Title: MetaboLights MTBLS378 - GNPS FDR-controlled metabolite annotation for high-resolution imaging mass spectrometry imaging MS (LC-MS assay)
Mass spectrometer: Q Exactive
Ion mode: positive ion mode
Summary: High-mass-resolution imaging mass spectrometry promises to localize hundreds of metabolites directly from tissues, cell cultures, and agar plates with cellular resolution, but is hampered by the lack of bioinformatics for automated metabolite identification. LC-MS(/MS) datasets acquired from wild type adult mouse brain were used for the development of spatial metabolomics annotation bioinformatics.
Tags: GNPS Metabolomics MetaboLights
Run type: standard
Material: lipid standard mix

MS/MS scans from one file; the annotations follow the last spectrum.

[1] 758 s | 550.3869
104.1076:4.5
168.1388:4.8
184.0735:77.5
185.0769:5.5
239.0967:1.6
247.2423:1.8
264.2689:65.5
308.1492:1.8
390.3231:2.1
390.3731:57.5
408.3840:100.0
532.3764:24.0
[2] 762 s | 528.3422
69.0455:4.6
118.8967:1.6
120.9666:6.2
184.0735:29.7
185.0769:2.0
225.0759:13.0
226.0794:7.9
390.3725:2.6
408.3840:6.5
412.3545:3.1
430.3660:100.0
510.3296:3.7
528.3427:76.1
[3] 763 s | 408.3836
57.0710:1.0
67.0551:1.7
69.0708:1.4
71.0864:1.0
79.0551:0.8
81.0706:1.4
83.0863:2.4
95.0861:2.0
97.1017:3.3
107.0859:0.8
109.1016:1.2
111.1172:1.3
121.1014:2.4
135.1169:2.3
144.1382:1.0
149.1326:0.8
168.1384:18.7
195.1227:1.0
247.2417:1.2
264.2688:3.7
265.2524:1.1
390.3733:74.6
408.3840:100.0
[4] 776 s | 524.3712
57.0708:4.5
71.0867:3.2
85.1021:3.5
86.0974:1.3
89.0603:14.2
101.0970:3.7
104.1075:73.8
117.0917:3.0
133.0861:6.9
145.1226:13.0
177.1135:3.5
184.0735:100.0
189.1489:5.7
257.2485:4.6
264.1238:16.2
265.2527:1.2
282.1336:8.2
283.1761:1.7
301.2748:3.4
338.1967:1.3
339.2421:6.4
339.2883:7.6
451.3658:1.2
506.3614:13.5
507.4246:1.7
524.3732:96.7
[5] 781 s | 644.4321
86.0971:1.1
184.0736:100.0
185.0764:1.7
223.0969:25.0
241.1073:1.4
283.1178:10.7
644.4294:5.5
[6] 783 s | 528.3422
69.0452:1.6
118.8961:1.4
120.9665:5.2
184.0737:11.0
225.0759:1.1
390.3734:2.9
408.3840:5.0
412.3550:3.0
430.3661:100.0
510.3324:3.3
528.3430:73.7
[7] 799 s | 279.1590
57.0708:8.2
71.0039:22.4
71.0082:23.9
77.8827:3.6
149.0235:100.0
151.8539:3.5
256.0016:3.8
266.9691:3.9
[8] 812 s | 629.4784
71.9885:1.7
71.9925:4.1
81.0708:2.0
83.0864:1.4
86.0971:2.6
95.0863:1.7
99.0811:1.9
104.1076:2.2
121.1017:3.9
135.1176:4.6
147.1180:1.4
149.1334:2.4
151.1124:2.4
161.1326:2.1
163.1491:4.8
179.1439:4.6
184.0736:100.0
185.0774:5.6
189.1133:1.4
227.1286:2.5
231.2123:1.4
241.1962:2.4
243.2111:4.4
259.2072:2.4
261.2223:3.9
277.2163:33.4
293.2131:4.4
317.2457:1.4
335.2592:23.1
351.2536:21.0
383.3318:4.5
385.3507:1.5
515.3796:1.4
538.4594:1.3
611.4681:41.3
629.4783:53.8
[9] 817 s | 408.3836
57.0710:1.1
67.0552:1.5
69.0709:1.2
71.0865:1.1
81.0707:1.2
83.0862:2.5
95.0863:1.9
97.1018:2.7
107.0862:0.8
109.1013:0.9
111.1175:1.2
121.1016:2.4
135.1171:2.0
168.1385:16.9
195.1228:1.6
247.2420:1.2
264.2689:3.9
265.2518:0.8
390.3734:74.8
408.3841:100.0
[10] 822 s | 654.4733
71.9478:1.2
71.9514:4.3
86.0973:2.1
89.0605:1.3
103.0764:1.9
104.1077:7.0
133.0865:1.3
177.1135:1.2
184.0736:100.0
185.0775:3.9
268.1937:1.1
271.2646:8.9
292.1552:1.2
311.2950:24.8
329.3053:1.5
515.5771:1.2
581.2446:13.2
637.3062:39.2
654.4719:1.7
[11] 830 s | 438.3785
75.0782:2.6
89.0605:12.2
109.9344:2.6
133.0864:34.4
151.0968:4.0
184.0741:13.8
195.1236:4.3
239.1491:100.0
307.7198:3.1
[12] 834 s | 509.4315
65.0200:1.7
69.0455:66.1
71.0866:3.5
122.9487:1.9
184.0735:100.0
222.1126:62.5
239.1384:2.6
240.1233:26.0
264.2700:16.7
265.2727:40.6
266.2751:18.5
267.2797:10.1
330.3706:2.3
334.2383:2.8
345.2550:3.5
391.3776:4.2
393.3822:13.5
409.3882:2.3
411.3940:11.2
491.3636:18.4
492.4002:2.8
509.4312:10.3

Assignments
1 (550.3869): [M+H]+ of LPC 20:1, C28H56NO7P (rule-based lipid annotation).
Peaks: 104.1076: C5H14NO+; 168.1388: C10H18NO+; 264.2689: C18H34N+; 390.3731: C26H48NO+; 408.3840: C26H50NO2+; 532.3764: C28H55NO6P+
2 (528.3422): [M+Na]+ of CerP 26:1;O2, C26H52NO6P.
Peaks: 430.3660: C26H49NNaO2+; 528.3427: C26H52NNaO6P+ (precursor)
3 (408.3836): The ion is C26H50NO2+.
Peaks: 97.1017: C7H13+; 168.1384: C10H18NO+; 264.2688: C18H34N+; 390.3733: C26H48NO+; 408.3840: C26H50NO2+ (precursor)
4 (524.3712): [M+H]+ of LPC 18:0, C26H54NO7P (rule-based lipid annotation).
Peaks: 57.0708: C4H9+; 104.1075: C5H14NO+; 145.1226: C8H17O2+; 189.1489: C10H21O3+; 257.2485: C16H33O2+; 506.3614: C26H53NO6P+; 524.3732: C26H55NO7P+ (precursor)
5 (644.4321): PC 26:3, C34H62NO8P, [M+H]+; phosphatidylcholine by its class-specific fragments.
Peaks: 223.0969: C12H15O4+; 644.4294: C34H63NO8P+ (precursor)
6 (528.3422): [M+Na]+ of CerP 26:1;O2, C26H52NO6P.
Peaks: 430.3661: C26H49NNaO2+; 528.3430: C26H52NNaO6P+ (precursor)
7 (279.1590): Ion C16H23O4+, likely [M+H]+ of C16H22O4; structure open. Likely class: Benzene and substituted derivatives.
Peaks: 57.0708: C4H9+; 149.0235: C8H5O3+
Possible structures for C16H22O4 [M+H]+ (probability): 0.30 Dibutyl phthalate, CCCCOC(=O)c1ccccc1C(=O)OCCCC; 0.09 Octyl hydrogen phthalate, CCCCCCCCOC(=O)c1ccccc1C(=O)O; 0.09 Diisobutyl phthalate, CC(C)COC(=O)c1ccccc1C(=O)OCC(C)C; 0.04 MEHP, CCCCC(CC)COC(=O)c1ccccc1C(=O)O; 0.48 not listed
8 (629.4784): Formula only (level 4): C39H64O6, [M+H]+.
Peaks: 135.1176: C10H15+; 163.1491: C12H19+; 179.1439: C12H19O+; 243.2111: C18H27+; 277.2163: C18H29O2+; 335.2592: C21H35O3+; 351.2536: C21H35O4+; 383.3318: C27H43O+; 611.4681: C39H63O5+; 629.4783: C39H65O6+ (precursor)
9 (408.3836): The ion is C26H50NO2+.
Peaks: 168.1385: C10H18NO+; 264.2689: C18H34N+; 390.3734: C26H48NO+; 408.3841: C26H50NO2+ (precursor)
10 (654.4733): Unknown.
11 (438.3785): Ion C23H52NO6+, likely [M+NH4]+ of C23H48O6; structure open. Likely class: Organooxygen compounds.
Peaks: 195.1236: C8H19O5+; 239.1491: C10H23O6+
Possible structures for C23H48O6 [M+NH4]+ (probability): 0.14 CCCCCCCCCCCC(C)OCCOCCOCCOCCOCCO (in silico); 0.10 2-[2-[2-[2-(2-tridecoxyethoxy)ethoxy]ethoxy]ethoxy]ethanol, CCCCCCCCCCCCCOCCOCCOCCOCCOCCO; 0.76 not listed
12 (509.4315): Unassigned.
